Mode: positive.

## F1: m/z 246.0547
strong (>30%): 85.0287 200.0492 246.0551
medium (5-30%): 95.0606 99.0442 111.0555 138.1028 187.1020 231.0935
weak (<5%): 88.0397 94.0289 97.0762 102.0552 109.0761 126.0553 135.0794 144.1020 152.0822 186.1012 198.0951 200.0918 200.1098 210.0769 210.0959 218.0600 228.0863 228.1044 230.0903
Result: Assigned ions: 200.0492 C7H10N3O2S+, 138.1028 C7H12N3+, 111.0555 C5H7N2O+, 99.0442 C5H7O2+, 95.0606 C5H7N2+, 85.0287 C4H5O2+. Best ion formula, uncertain: C8H12N3O4S+. (p = 0.52). Retention 44 s.

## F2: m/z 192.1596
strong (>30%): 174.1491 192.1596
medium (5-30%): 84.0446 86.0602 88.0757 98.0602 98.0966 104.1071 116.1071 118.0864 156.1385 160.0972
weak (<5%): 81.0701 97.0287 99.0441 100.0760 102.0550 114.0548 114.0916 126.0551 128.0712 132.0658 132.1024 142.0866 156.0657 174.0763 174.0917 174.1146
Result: Fragment formulas: 174.1491 C9H20NO2+, 156.1385 C9H18NO+, 116.1071 C6H14NO+, 104.1071 C5H14NO+, 98.0966 C6H12N+, 98.0602 C5H8NO+. Likely formula C9H21NO3 ([M+H]+, ion C9H22NO3+). (p = 0.96). Retention 46 s.
Possible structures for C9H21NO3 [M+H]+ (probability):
  Triisopropanolamine, CC(O)CN(CC(C)O)CC(C)O (13%)
  none of these (87%)

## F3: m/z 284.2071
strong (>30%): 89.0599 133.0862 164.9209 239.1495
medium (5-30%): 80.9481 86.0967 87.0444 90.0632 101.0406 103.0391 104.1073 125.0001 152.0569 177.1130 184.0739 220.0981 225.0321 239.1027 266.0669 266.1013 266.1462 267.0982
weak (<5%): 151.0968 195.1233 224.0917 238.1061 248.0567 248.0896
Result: Assigned ions: 239.1495 C10H23O6+, 133.0862 C6H13O3+, 103.0391 C4H7O3+, 89.0599 C4H9O2+. The ion is C12H30NO6+. Class: Organooxygen compounds. (p = 0.95). Retention 43 s.

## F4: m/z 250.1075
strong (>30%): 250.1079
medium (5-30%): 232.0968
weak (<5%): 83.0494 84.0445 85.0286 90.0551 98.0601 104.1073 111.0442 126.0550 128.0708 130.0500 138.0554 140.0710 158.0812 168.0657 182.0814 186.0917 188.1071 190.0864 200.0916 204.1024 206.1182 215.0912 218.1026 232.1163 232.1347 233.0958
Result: Assigned ions: 232.0968 C13H14NO3+, 204.1024 C12H14NO2+, 138.0554 C7H8NO2+, 126.0550 C6H8NO2+. Likely formula C13H15NO4 ([M+H]+, ion C13H16NO4+). (p = 0.71). Retention 58 s.

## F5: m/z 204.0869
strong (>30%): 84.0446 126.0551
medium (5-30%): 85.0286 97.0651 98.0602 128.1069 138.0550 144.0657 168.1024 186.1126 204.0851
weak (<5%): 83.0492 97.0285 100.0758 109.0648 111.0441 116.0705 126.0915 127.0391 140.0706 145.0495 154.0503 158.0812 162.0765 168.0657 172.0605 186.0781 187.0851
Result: The ion is C8H14NO5+. (p = 1.00). Retention 57 s.

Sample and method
Source given for the study: Ocean Environmental Samples
Acquired on: Q Exactive
Method: Q Exactive
Data set: 220420 EcoHABMBARI0421 EnvMetabOrbi
